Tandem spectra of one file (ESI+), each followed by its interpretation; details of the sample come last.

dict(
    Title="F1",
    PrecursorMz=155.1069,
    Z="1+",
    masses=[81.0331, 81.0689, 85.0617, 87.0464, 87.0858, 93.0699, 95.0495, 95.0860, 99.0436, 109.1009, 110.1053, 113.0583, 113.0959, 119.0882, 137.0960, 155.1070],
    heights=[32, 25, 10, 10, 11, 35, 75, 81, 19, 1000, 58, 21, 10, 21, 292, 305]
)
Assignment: C9H15O2+; most likely C9H14O2 as [M+H]+. No structure assigned. Observed at 249 s.
Peak formulas, by exact mass: 155.1070 C9H15O2+ (precursor); 137.0960 C9H13O+ (loss of H2O); 109.1009 C8H13+ (loss of CH2O2); 95.0860 C7H11+ (loss of C2H4O2); 95.0495 C6H7O+ (loss of C3H8O)
Candidates for C9H14O2 [M+H]+, with the chance of each: 2-nonen-4-olide, CCCCCC1C=CC(=O)O1 (0.43); 2-butan-2-yl-2,3-dihydropyran-6-one, CCC(C)C1CC=CC(=O)O1 (0.05); 2-butyl-3-methyl-2H-furan-5-one, CCCCC1OC(=O)C=C1C (0.03); not listed (0.49)

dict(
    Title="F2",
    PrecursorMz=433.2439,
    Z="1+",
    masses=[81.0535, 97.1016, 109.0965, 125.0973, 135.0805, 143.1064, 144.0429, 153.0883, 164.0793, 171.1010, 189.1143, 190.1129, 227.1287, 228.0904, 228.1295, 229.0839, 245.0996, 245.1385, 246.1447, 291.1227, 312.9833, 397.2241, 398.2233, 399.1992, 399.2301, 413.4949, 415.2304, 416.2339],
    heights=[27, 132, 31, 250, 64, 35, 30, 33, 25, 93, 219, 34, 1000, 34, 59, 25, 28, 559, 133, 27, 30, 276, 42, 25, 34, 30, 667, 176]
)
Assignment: Best ion formula, uncertain: C21H37O9+. Observed at 253 s.
Peak formulas, by exact mass: 397.2241 C21H33O7+ (loss of 2 H2O); 245.1385 C12H21O5+; 227.1287 C12H19O4+; 171.1010 C9H15O3+; 135.0805 C9H11O+; 125.0973 C8H13O+; 97.1016 C7H13+

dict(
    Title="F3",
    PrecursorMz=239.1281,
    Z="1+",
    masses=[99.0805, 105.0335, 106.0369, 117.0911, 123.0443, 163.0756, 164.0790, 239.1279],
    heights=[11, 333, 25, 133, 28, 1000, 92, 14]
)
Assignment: C13H19O4+; most likely C13H18O4 as [M+H]+. No structure assigned. Class: Benzene and substituted derivatives. Observed at 238 s.
Peak formulas, by exact mass: 239.1279 C13H19O4+ (precursor); 163.0756 C10H11O2+ (loss of C3H8O2); 117.0911 C6H13O2+; 105.0335 C7H5O+
Candidates for C13H18O4 [M+H]+, with the chance of each: 1-(2-hydroxypropoxy)propan-2-yl benzoate, CC(O)COCC(C)OC(=O)c1ccccc1 (0.30); 3-(3-hydroxypropoxy)propyl benzoate, O=C(OCCCOCCCO)c1ccccc1 (0.12); 2-(2-hydroxypropoxy)propyl benzoate, CC(O)COC(C)COC(=O)c1ccccc1 (0.06); 1-(1-hydroxypropan-2-yloxy)propan-2-yl benzoate, CC(CO)OCC(C)OC(=O)c1ccccc1 (0.06); 2-(1-hydroxypropan-2-yloxy)propyl benzoate, CC(CO)OC(C)COC(=O)c1ccccc1 (0.03); not listed (0.43)

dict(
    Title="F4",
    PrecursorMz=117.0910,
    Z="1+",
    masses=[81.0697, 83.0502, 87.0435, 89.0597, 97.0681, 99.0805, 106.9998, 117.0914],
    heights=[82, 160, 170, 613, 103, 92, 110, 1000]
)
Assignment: C6H13O2+; most likely C6H12O2 as [M+H]+. No structure assigned. Observed at 199 s.
Peak formulas, by exact mass: 117.0914 C6H13O2+ (precursor); 99.0805 C6H11O+ (loss of H2O); 89.0597 C4H9O2+ (loss of C2H4); 87.0435 C4H7O2+ (loss of C2H6); 83.0502 C5H7O+ (loss of CH6O); 81.0697 C6H9+ (loss of 2 H2O)
Candidates for C6H12O2 [M+H]+, with the chance of each: Methyl pentanoate, CCCCC(=O)OC (0.23); Methyl (R)-2-methylbutanoate, CCC(C)C(=O)OC (0.06); 2,2-dimethylbutyric acid, CCC(C)(C)C(=O)O (0.05); 2-Methylvaleric Acid, CCCC(C)C(=O)O (0.04); CCC(C)CC(=O)O (0.04); not listed (0.58)

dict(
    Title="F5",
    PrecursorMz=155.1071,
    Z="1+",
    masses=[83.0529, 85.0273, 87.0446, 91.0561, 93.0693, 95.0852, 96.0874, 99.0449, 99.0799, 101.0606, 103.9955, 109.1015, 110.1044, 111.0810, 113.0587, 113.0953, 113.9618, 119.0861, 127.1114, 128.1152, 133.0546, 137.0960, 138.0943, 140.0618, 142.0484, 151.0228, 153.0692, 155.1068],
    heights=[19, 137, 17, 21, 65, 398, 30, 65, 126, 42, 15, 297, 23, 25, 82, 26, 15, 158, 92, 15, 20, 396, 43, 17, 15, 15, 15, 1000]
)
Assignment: C9H15O2+; most likely C9H14O2 as [M+H]+. No structure assigned. Observed at 205 s.
Peak formulas, by exact mass: 155.1068 C9H15O2+ (precursor); 137.0960 C9H13O+ (loss of H2O); 127.1114 C8H15O+ (loss of CO); 119.0861 C9H11+ (loss of 2 H2O); 113.0953 C7H13O+ (loss of C2H2O); 111.0810 C7H11O+ (loss of C2H4O); 109.1015 C8H13+ (loss of CH2O2); 101.0606 C5H9O2+ (loss of C4H6); 99.0799 C6H11O+ (loss of C3H4O); 99.0449 C5H7O2+ (loss of C4H8); 95.0852 C7H11+ (loss of C2H4O2); 93.0693 C7H9+ (loss of C2H6O2); 87.0446 C4H7O2+ (loss of C5H8)
Candidates for C9H14O2 [M+H]+, with the chance of each: 5-pent-1-enyloxolan-2-one, CCCC=CC1CCC(=O)O1 (0.14); 5-(3-methylbut-1-enyl)oxolan-2-one, CC(C)C=CC1CCC(=O)O1 (0.04); not listed (0.82)

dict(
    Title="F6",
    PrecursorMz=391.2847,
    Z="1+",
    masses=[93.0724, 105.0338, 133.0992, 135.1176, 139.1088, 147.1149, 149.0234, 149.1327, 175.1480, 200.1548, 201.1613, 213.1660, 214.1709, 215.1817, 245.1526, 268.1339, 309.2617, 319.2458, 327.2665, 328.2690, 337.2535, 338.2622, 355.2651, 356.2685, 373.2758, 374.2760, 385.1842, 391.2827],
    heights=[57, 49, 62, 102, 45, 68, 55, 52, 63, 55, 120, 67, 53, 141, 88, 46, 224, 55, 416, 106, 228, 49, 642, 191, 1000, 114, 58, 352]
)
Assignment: Ion formula C24H39O4+; adduct and structure open. Class: Steroids and steroid derivatives. Observed at 284 s.
Peak formulas, by exact mass: 391.2827 C24H39O4+ (precursor); 373.2758 C24H37O3+ (loss of H2O); 355.2651 C24H35O2+ (loss of 2 H2O); 337.2535 C24H33O+ (loss of 3 H2O); 175.1480 C13H19+; 149.1327 C11H17+; 149.0234 C8H5O3+; 135.1176 C10H15+; 105.0338 C7H5O+
Candidates for C24H38O4 [M+H]+, with the chance of each: CC(CCC(=O)O)C1CCC2C3CC(=O)C4CC(O)CCC4(C)C3CCC12C (0.07); 3beta-Hydroxy-11-oxo-5beta-cholan-24-oic Acid, CC(CCC(=O)O)C1CCC2C3CCC4CC(O)CCC4(C)C3C(=O)CC12C (0.05); 3a,7k-chenodeoxy-cholic-acid, CC(CCC(=O)O)C1CCC2C3C(=O)CC4CC(O)CCC4(C)C3CCC12C (0.03); not listed (0.85)

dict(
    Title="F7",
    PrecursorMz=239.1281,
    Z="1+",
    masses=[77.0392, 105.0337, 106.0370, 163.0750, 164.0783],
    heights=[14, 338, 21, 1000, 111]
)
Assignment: C13H19O4+; most likely C13H18O4 as [M+H]+. No structure assigned. Class: Benzene and substituted derivatives. Observed at 229 s.
Peak formulas, by exact mass: 163.0750 C10H11O2+ (loss of C3H8O2); 105.0337 C7H5O+
Candidates for C13H18O4 [M+H]+, with the chance of each: 1-(2-hydroxypropoxy)propan-2-yl benzoate, CC(O)COCC(C)OC(=O)c1ccccc1 (0.30); 3-(3-hydroxypropoxy)propyl benzoate, O=C(OCCCOCCCO)c1ccccc1 (0.12); 2-(2-hydroxypropoxy)propyl benzoate, CC(O)COC(C)COC(=O)c1ccccc1 (0.06); 1-(1-hydroxypropan-2-yloxy)propan-2-yl benzoate, CC(CO)OCC(C)OC(=O)c1ccccc1 (0.06); 2-(1-hydroxypropan-2-yloxy)propyl benzoate, CC(CO)OC(C)COC(=O)c1ccccc1 (0.03); not listed (0.43)

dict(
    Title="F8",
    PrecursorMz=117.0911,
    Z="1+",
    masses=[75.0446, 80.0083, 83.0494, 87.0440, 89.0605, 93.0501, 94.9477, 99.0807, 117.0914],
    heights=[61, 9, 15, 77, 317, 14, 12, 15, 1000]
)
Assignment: C6H13O2+; most likely C6H12O2 as [M+H]+. No structure assigned. Observed at 196 s.
Peak formulas, by exact mass: 117.0914 C6H13O2+ (precursor); 99.0807 C6H11O+ (loss of H2O); 89.0605 C4H9O2+ (loss of C2H4); 87.0440 C4H7O2+ (loss of C2H6); 83.0494 C5H7O+ (loss of CH6O); 75.0446 C3H7O2+ (loss of C3H6)
Candidates for C6H12O2 [M+H]+, with the chance of each: hexanoate, CCCCCC(=O)O (0.37); 4-Methylvaleric acid, CC(C)CCC(=O)O (0.07); 2-Methylvaleric Acid, CCCC(C)C(=O)O (0.04); 2,2-dimethylbutyric acid, CCC(C)(C)C(=O)O (0.03); 2-ethylbutyric acid, CCC(CC)C(=O)O (0.03); not listed (0.46)

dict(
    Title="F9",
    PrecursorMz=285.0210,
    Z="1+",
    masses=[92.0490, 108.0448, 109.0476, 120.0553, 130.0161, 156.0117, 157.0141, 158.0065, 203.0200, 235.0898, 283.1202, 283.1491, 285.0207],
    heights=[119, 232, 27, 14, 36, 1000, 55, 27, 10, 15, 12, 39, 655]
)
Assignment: Sulfachloropyridazine, Nc1ccc(S(=O)(=O)Nc2ccc(Cl)nn2)cc1; C10H9ClN4O2S, [M+H]+. No standard was run. Observed at 154 s.
Peak formulas, by exact mass: 285.0207 C10H10ClN4O2S+ (precursor); 156.0117 C6H6NO2S+; 108.0448 C6H6NO+; 92.0490 C6H6N+
Candidates for C10H9ClN4O2S [M+H]+, with the chance of each: Sulfachloropyridazine, Nc1ccc(S(=O)(=O)Nc2ccc(Cl)nn2)cc1 (0.91); Sulfaclozine, Nc1ccc(S(=O)(=O)Nc2cncc(Cl)n2)cc1 (0.04); not listed (0.05)

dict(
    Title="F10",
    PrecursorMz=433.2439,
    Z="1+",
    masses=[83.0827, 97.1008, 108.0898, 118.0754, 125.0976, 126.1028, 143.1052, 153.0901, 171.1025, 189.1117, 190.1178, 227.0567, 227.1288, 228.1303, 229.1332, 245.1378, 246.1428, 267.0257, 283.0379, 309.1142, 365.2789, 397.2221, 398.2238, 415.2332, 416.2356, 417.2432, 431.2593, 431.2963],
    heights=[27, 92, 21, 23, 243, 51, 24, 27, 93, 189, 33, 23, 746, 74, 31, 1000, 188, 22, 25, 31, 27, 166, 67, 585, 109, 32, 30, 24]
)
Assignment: Best ion formula, uncertain: C21H37O9+. Observed at 248 s.
Peak formulas, by exact mass: 415.2332 C21H35O8+ (loss of H2O); 397.2221 C21H33O7+ (loss of 2 H2O); 245.1378 C12H21O5+; 227.1288 C12H19O4+; 189.1117 C9H17O4+; 171.1025 C9H15O3+; 97.1008 C7H13+

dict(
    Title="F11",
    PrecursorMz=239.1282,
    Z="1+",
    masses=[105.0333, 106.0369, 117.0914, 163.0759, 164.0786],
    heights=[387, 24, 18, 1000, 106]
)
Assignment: C13H19O4+; most likely C13H18O4 as [M+H]+. No structure assigned. Observed at 235 s.
Peak formulas, by exact mass: 163.0759 C10H11O2+ (loss of C3H8O2); 105.0333 C7H5O+
Candidates for C13H18O4 [M+H]+, with the chance of each: 1-(2-hydroxypropoxy)propan-2-yl benzoate, CC(O)COCC(C)OC(=O)c1ccccc1 (0.30); 3-(3-hydroxypropoxy)propyl benzoate, O=C(OCCCOCCCO)c1ccccc1 (0.12); 2-(2-hydroxypropoxy)propyl benzoate, CC(O)COC(C)COC(=O)c1ccccc1 (0.06); 1-(1-hydroxypropan-2-yloxy)propan-2-yl benzoate, CC(CO)OCC(C)OC(=O)c1ccccc1 (0.06); 2-(1-hydroxypropan-2-yloxy)propyl benzoate, CC(CO)OC(C)COC(=O)c1ccccc1 (0.03); not listed (0.43)

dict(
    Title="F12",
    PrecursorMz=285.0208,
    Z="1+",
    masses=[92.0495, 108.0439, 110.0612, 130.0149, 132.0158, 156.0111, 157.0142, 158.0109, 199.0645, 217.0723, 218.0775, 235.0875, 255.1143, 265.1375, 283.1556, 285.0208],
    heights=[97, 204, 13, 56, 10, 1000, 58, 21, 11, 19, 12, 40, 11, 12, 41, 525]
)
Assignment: Neutral formula C10H9ClN4O2S ([M+H]+); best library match Sulfachloropyridazine, SMILES Nc1ccc(S(=O)(=O)Nc2ccc(Cl)nn2)cc1. Alternative with the same formula: Sulfaclozine (Nc1ccc(S(=O)(=O)Nc2cncc(Cl)n2)cc1). Observed at 153 s.
Peak formulas, by exact mass: 285.0208 C10H10ClN4O2S+ (precursor); 156.0111 C6H6NO2S+; 110.0612 C6H8NO+; 108.0439 C6H6NO+; 92.0495 C6H6N+

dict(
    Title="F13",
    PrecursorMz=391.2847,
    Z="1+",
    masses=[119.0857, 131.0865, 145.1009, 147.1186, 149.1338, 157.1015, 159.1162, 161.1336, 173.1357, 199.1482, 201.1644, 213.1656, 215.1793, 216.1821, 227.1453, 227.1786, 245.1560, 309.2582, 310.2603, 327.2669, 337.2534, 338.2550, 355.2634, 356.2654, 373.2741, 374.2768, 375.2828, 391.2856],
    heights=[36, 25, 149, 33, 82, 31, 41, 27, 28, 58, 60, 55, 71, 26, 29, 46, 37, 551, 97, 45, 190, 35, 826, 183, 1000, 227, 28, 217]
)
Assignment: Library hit: 12-Ketolithocholic acid; C24H38O4; [M+H]+; CC(CCC(=O)O)C1CCC2C3CCC4CC(O)CCC4(C)C3CC(=O)C12C. Observed at 296 s.
Peak formulas, by exact mass: 391.2856 C24H39O4+ (precursor); 373.2741 C24H37O3+ (loss of H2O); 355.2634 C24H35O2+ (loss of 2 H2O); 337.2534 C24H33O+ (loss of 3 H2O); 309.2582 C23H33+ (loss of CH6O4); 227.1786 C17H23+; 215.1793 C16H23+; 201.1644 C15H21+; 199.1482 C15H19+; 161.1336 C12H17+; 149.1338 C11H17+; 145.1009 C11H13+

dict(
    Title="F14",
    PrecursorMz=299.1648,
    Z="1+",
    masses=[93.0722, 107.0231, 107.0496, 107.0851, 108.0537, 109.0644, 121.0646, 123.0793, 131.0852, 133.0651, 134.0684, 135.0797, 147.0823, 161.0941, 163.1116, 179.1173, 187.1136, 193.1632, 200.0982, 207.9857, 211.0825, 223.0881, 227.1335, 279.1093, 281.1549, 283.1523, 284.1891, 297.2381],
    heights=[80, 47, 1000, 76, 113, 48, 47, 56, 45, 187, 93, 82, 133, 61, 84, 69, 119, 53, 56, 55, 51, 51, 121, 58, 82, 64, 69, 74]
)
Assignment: Ion formula C19H23O3+; adduct and structure open. Observed at 200 s.
Peak formulas, by exact mass: 281.1549 C19H21O2+ (loss of H2O); 163.1116 C11H15O+; 133.0651 C9H9O+; 131.0852 C10H11+; 121.0646 C8H9O+; 109.0644 C7H9O+; 107.0851 C8H11+; 107.0496 C7H7O+

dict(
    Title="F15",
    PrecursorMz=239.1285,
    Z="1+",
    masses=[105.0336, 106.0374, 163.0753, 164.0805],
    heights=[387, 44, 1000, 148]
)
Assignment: C13H19O4+; most likely C13H18O4 as [M+H]+. No structure assigned. Class: Benzene and substituted derivatives. Observed at 228 s.
Peak formulas, by exact mass: 163.0753 C10H11O2+ (loss of C3H8O2); 105.0336 C7H5O+
Candidates for C13H18O4 [M+H]+, with the chance of each: 1-(2-hydroxypropoxy)propan-2-yl benzoate, CC(O)COCC(C)OC(=O)c1ccccc1 (0.30); 3-(3-hydroxypropoxy)propyl benzoate, O=C(OCCCOCCCO)c1ccccc1 (0.12); 2-(2-hydroxypropoxy)propyl benzoate, CC(O)COC(C)COC(=O)c1ccccc1 (0.06); 1-(1-hydroxypropan-2-yloxy)propan-2-yl benzoate, CC(CO)OCC(C)OC(=O)c1ccccc1 (0.06); 2-(1-hydroxypropan-2-yloxy)propyl benzoate, CC(CO)OC(C)COC(=O)c1ccccc1 (0.03); not listed (0.43)

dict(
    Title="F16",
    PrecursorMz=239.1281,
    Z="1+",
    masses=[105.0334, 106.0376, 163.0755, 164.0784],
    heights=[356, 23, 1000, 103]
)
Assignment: C13H19O4+; most likely C13H18O4 as [M+H]+. No structure assigned. Observed at 233 s.
Peak formulas, by exact mass: 163.0755 C10H11O2+ (loss of C3H8O2); 105.0334 C7H5O+
Candidates for C13H18O4 [M+H]+, with the chance of each: 1-(2-hydroxypropoxy)propan-2-yl benzoate, CC(O)COCC(C)OC(=O)c1ccccc1 (0.30); 3-(3-hydroxypropoxy)propyl benzoate, O=C(OCCCOCCCO)c1ccccc1 (0.12); 2-(2-hydroxypropoxy)propyl benzoate, CC(O)COC(C)COC(=O)c1ccccc1 (0.06); 1-(1-hydroxypropan-2-yloxy)propan-2-yl benzoate, CC(CO)OCC(C)OC(=O)c1ccccc1 (0.06); 2-(1-hydroxypropan-2-yloxy)propyl benzoate, CC(CO)OC(C)COC(=O)c1ccccc1 (0.03); not listed (0.43)

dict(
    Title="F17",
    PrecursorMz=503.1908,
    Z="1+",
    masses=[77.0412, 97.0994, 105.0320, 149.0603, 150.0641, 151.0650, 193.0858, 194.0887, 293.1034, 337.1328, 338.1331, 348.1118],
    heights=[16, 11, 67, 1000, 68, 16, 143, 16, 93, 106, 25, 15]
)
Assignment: C26H31O10+; most likely C26H30O10 as [M+H]+. No structure assigned. Observed at 325 s.
Peak formulas, by exact mass: 293.1034 C15H17O6+; 193.0858 C11H13O3+; 149.0603 C9H9O2+
Candidates for C26H30O10 [M+H]+, with the chance of each: O=C(CCC(=O)OCCOCCOC(=O)c1ccccc1)OCCOCCOC(=O)c1ccccc1 (in silico) (0.22); not listed (0.78)

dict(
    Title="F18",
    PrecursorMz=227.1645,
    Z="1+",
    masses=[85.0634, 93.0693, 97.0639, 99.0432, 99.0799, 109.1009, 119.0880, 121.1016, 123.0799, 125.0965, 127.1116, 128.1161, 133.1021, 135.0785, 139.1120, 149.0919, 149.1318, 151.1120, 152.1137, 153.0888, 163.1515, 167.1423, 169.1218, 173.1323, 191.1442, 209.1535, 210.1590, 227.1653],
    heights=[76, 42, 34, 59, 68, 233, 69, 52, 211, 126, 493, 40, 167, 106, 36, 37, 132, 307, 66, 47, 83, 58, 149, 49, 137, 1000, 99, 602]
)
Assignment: Ion formula C13H23O3+; adduct and structure open. Observed at 170 s.
Peak formulas, by exact mass: 227.1653 C13H23O3+ (precursor); 209.1535 C13H21O2+ (loss of H2O); 191.1442 C13H19O+ (loss of 2 H2O); 173.1323 C13H17+ (loss of 3 H2O); 169.1218 C10H17O2+ (loss of C3H6O); 151.1120 C10H15O+ (loss of C3H8O2); 149.1318 C11H17+ (loss of C2H6O3); 133.1021 C10H13+ (loss of C3H10O3); 127.1116 C8H15O+; 125.0965 C8H13O+; 123.0799 C8H11O+; 121.1016 C9H13+; 109.1009 C8H13+; 99.0799 C6H11O+; 93.0693 C7H9+

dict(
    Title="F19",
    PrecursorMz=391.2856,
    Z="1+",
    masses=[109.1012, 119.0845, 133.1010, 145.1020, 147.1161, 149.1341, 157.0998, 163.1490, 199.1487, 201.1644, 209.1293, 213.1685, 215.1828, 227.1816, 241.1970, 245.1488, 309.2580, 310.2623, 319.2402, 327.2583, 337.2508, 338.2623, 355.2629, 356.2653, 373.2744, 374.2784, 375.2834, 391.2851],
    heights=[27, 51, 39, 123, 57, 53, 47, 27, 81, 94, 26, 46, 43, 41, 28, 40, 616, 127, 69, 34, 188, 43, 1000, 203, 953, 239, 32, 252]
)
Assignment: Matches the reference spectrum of 12-Ketolithocholic acid. Formula C24H38O4, ion [M+H]+, structure CC(CCC(=O)O)C1CCC2C3CCC4CC(O)CCC4(C)C3CC(=O)C12C. Observed at 297 s.
Peak formulas, by exact mass: 391.2851 C24H39O4+ (precursor); 373.2744 C24H37O3+ (loss of H2O); 355.2629 C24H35O2+ (loss of 2 H2O); 309.2580 C23H33+ (loss of CH6O4); 201.1644 C15H21+; 199.1487 C15H19+; 163.1490 C12H19+; 145.1020 C11H13+

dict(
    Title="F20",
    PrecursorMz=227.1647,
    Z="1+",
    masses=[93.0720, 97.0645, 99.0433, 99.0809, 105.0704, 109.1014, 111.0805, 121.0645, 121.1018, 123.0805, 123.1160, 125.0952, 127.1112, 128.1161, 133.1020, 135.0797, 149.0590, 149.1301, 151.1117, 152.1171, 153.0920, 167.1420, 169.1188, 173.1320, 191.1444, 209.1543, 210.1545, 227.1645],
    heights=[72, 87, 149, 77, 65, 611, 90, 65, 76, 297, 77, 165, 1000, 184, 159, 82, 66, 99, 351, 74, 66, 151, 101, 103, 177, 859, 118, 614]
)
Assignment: Ion formula C13H23O3+; adduct and structure open. Observed at 169 s.
Peak formulas, by exact mass: 227.1645 C13H23O3+ (precursor); 209.1543 C13H21O2+ (loss of H2O); 191.1444 C13H19O+ (loss of 2 H2O); 173.1320 C13H17+ (loss of 3 H2O); 153.0920 C9H13O2+ (loss of C4H10O); 151.1117 C10H15O+ (loss of C3H8O2); 133.1020 C10H13+ (loss of C3H10O3); 127.1112 C8H15O+; 123.0805 C8H11O+; 121.1018 C9H13+; 121.0645 C8H9O+; 111.0805 C7H11O+; 109.1014 C8H13+; 105.0704 C8H9+; 99.0809 C6H11O+; 99.0433 C5H7O2+; 97.0645 C6H9O+

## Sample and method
Organism: Homo sapiens
Instrument: maXis
Material: feces
Data set: Danone fermentation study
